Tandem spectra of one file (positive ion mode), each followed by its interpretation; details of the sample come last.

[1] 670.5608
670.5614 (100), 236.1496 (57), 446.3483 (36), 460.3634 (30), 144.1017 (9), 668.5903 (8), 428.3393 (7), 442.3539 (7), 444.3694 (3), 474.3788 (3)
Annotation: DGTS 29:0, C39H75NO7, [M+H]+; DGTS or DGTA betaine lipid by its class-specific fragments. Only the total of carbons and double bonds is known. Elutes at 22.8 min.

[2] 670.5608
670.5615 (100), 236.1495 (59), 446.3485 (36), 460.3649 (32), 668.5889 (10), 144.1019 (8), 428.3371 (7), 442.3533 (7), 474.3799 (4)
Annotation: DGTS or DGTA betaine lipid; DGTS 29:0; C39H75NO7; [M+H]+. Only the total of carbons and double bonds is known. Elutes at 22.8 min.

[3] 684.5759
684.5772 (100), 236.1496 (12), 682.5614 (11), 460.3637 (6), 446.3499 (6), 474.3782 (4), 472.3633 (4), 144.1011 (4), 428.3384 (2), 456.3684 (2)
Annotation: DGTS or DGTA betaine lipid; DGTS 30:0; C40H77NO7; [M+H]+. Elutes at 23.0 min.

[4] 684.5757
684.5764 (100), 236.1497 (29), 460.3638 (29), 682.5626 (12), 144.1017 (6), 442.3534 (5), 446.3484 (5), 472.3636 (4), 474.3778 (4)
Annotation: Lipid: DGTS 30:0 (C40H77NO7, [M+H]+). Sum composition; the individual chains are not resolved. Elutes at 23.1 min.

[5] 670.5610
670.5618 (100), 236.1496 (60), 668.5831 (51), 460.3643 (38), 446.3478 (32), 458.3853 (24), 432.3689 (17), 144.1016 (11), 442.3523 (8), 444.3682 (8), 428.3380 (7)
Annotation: Level 3: DGTS 29:0 | C39H75NO7 | [M+H]+. Sum composition; the individual chains are not resolved. Elutes at 23.1 min.

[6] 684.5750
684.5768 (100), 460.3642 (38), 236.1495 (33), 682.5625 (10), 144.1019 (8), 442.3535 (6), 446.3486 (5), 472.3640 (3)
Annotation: DGTS or DGTA betaine lipid; DGTS 30:0; C40H77NO7; [M+H]+. Only the total of carbons and double bonds is known. Elutes at 23.1 min.

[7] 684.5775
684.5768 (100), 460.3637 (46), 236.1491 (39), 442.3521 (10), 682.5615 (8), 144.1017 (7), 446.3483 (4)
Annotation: Lipid: DGTS 30:0 (C40H77NO7, [M+H]+). Elutes at 23.1 min.

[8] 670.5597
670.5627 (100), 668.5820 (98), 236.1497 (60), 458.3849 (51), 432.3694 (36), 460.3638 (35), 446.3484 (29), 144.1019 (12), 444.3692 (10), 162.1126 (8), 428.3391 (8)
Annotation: [M+H]+ of DGTS 29:0, C39H75NO7 (rule-based lipid annotation). Sum composition; the individual chains are not resolved. Elutes at 23.1 min.

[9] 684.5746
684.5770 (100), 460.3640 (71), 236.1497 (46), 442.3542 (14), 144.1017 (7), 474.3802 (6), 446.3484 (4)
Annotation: Level 3: DGTS 30:0 | C40H77NO7 | [M+H]+. Sum composition; the individual chains are not resolved. Elutes at 23.3 min.

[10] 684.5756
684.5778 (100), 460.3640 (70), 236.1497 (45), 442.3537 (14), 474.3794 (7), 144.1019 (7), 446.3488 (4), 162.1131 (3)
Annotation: DGTS or DGTA betaine lipid; DGTS 30:0; C40H77NO7; [M+H]+. Elutes at 23.3 min.

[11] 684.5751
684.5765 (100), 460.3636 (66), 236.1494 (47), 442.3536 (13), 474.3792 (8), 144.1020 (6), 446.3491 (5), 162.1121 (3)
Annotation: Lipid: DGTS 30:0 (C40H77NO7, [M+H]+). Elutes at 23.4 min.

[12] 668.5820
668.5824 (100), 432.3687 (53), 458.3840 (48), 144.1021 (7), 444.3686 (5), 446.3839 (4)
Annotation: Tentative composition C40H78NO6+. (p = 0.54). Elutes at 23.4 min.

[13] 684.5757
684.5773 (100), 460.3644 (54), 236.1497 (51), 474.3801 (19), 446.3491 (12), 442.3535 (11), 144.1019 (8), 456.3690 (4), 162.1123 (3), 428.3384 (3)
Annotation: [M+H]+ of DGTS 30:0, C40H77NO7 (rule-based lipid annotation). Sum composition; the individual chains are not resolved. Elutes at 23.6 min.

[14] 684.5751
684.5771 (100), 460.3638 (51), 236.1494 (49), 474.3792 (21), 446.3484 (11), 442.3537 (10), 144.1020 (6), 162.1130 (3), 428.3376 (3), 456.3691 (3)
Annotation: DGTS 30:0, C40H77NO7, [M+H]+; DGTS or DGTA betaine lipid by its class-specific fragments. Sum composition; the individual chains are not resolved. Elutes at 23.6 min.

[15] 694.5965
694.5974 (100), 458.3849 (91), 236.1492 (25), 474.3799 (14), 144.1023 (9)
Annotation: Precursor ion composition C42H80NO6+; no structure assigned. Elutes at 23.6 min.

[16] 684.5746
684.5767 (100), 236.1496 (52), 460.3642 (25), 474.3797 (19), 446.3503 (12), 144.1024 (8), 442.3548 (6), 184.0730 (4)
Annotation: [M+H]+ of DGTS 30:0, C40H77NO7 (rule-based lipid annotation). Elutes at 23.8 min.

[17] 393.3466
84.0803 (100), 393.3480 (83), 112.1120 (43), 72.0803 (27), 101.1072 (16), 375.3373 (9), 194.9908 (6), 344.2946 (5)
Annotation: The ion is C24H45N2O2+. (p = 0.99). Elutes at 23.9 min.

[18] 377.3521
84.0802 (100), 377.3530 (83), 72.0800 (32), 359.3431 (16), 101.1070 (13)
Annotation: Ion C24H45N2O+, likely [M+H]+ of C24H44N2O; structure open. (p = 0.90). Elutes at 24.0 min.

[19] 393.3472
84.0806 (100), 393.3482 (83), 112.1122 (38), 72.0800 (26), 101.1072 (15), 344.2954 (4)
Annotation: The ion is C24H45N2O2+. (p = 0.99). Elutes at 24.0 min.

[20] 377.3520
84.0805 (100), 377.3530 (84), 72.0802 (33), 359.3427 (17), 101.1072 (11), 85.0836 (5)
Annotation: Ion C24H45N2O+, likely [M+H]+ of C24H44N2O; structure open. Likely class: Steroids and steroid derivatives. (p = 0.90). Elutes at 24.0 min.

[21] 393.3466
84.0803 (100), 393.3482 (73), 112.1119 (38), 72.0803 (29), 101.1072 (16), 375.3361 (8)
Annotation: The ion is C24H45N2O2+. (p = 0.99). Elutes at 24.2 min.

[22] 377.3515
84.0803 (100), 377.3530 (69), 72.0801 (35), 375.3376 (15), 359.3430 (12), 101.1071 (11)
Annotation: Ion C24H45N2O+, likely [M+H]+ of C24H44N2O; structure open. (p = 0.90). Elutes at 24.2 min.

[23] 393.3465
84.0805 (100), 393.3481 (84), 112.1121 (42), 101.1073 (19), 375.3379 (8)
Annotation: The ion is C24H45N2O2+. (p = 0.99). Elutes at 24.2 min.

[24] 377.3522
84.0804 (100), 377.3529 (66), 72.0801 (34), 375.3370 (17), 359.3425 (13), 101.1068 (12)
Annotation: Ion C24H45N2O+, likely [M+H]+ of C24H44N2O; structure open. (p = 0.90). Elutes at 24.2 min.

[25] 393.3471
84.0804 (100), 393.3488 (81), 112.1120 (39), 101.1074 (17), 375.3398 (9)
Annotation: The ion is C24H45N2O2+. (p = 0.99). Elutes at 24.2 min.

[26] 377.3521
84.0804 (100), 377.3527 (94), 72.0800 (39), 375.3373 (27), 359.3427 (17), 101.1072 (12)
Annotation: Ion C24H45N2O+, likely [M+H]+ of C24H44N2O; structure open. (p = 0.90). Elutes at 24.3 min.

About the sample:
Organism or sample type: Dichothrix
Instrument: impact II
Preparation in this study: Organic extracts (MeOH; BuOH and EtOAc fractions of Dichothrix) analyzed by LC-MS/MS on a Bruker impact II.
Extract: butanol
Dataset: Sea Urchin Feeding studies
Tags: cyanobacteria, algae, sea urchin, molassamide, dictyol B
